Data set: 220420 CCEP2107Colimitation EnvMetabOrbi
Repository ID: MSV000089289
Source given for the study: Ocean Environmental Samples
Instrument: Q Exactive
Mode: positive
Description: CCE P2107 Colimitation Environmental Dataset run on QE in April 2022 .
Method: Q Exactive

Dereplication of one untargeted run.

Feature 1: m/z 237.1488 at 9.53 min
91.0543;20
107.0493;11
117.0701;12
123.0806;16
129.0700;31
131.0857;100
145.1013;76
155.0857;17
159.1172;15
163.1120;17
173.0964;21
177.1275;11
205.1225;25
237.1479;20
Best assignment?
The ion is C14H21O3+. Estimated probability 1.00.
Annotated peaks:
  237.1479 C14H21O3+ precursor
  205.1225 C13H17O2+ (CH4O lost)
  177.1275 C12H17O+ (C2H4O2 lost)
  173.0964 C12H13O+ (C2H8O2 lost)
  163.1120 C11H15O+ (C3H6O2 lost)
  159.1172 C12H15+ (C2H6O3 lost)
  155.0857 C12H11+ (C2H10O3 lost)
  145.1013 C11H13+ (C3H8O3 lost)
  131.0857 C10H11+
  129.0700 C10H9+
  123.0806 C8H11O+
  117.0701 C9H9+
  107.0493 C7H7O+
  91.0543 C7H7+

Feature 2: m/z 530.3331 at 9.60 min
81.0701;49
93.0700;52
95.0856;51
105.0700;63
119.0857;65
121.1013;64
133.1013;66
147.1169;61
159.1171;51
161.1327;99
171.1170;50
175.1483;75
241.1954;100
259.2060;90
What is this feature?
C27H48NO9+; most likely C27H44O9 as [M+NH4]+. No structure assigned. Estimated probability 0.97.
Annotated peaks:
  259.2060 C18H27O+
  241.1954 C18H25+
  175.1483 C13H19+
  171.1170 C13H15+
  161.1327 C12H17+
  159.1171 C12H15+
  147.1169 C11H15+
  121.1013 C9H13+
  119.0857 C9H11+
  105.0700 C8H9+
  95.0856 C7H11+
  93.0700 C7H9+
  81.0701 C6H9+

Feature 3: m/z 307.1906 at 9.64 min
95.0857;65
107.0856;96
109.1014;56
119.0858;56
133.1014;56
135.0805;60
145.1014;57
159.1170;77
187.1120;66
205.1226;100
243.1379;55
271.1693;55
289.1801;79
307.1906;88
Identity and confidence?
The ion is C18H27O4+. Estimated probability 1.00.
Annotated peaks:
  307.1906 C18H27O4+ precursor
  289.1801 C18H25O3+ (H2O lost)
  271.1693 C18H23O2+ (2 H2O lost)
  243.1379 C16H19O2+ (C2H8O2 lost)
  205.1226 C13H17O2+
  187.1120 C13H15O+
  159.1170 C12H15+
  145.1014 C11H13+
  135.0805 C9H11O+
  119.0858 C9H11+
  109.1014 C8H13+
  107.0856 C8H11+
  95.0857 C7H11+

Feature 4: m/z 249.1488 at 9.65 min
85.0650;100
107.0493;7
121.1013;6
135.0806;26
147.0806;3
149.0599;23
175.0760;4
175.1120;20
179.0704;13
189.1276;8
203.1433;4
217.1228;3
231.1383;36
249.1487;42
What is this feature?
The ion is C15H21O3+. Estimated probability 1.00.
Annotated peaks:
  249.1487 C15H21O3+ precursor
  231.1383 C15H19O2+ (H2O lost)
  189.1276 C13H17O+ (C2H4O2 lost)
  179.0704 C10H11O3+ (C5H10 lost)
  175.1120 C12H15O+ (C3H6O2 lost)
  149.0599 C9H9O2+
  135.0806 C9H11O+
  121.1013 C9H13+
  107.0493 C7H7O+
  85.0650 C5H9O+

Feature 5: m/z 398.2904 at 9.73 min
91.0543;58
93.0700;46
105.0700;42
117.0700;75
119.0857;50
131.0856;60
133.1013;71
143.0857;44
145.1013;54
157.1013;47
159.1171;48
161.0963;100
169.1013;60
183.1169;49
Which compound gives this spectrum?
The ion is C22H40NO5+. Estimated probability 1.00.
Annotated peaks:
  183.1169 C14H15+
  169.1013 C13H13+
  161.0963 C11H13O+
  159.1171 C12H15+
  157.1013 C12H13+
  145.1013 C11H13+
  143.0857 C11H11+
  131.0856 C10H11+
  119.0857 C9H11+
  117.0700 C9H9+
  105.0700 C8H9+
  93.0700 C7H9+
  91.0543 C7H7+

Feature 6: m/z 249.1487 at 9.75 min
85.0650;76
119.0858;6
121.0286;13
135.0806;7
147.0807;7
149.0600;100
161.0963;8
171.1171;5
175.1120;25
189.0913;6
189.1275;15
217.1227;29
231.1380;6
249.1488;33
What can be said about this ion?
The ion is C15H21O3+. Estimated probability 1.00.
Annotated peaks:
  249.1488 C15H21O3+ precursor
  231.1380 C15H19O2+ (H2O lost)
  217.1227 C14H17O2+ (CH4O lost)
  189.1275 C13H17O+ (C2H4O2 lost)
  189.0913 C12H13O2+ (C3H8O lost)
  175.1120 C12H15O+ (C3H6O2 lost)
  171.1171 C13H15+ (C2H6O3 lost)
  161.0963 C11H13O+ (C4H8O2 lost)
  149.0600 C9H9O2+
  147.0807 C10H11O+
  135.0806 C9H11O+
  121.0286 C7H5O2+
  119.0858 C9H11+
  85.0650 C5H9O+

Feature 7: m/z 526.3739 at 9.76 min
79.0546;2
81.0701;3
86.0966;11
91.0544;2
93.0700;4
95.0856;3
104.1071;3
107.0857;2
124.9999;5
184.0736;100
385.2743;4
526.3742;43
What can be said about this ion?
Not annotated.

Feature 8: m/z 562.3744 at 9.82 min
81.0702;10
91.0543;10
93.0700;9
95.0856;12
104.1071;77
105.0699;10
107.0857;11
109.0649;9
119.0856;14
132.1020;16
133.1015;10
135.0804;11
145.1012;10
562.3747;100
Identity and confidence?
The ion is C32H52NO7+. Estimated probability 0.98.
Annotated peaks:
  562.3747 C32H52NO7+ precursor
  145.1012 C11H13+
  135.0804 C9H11O+
  132.1020 C6H14NO2+
  119.0856 C9H11+
  109.0649 C7H9O+
  107.0857 C8H11+
  105.0699 C8H9+
  104.1071 C5H14NO+
  95.0856 C7H11+
  93.0700 C7H9+
  91.0543 C7H7+
  81.0702 C6H9+
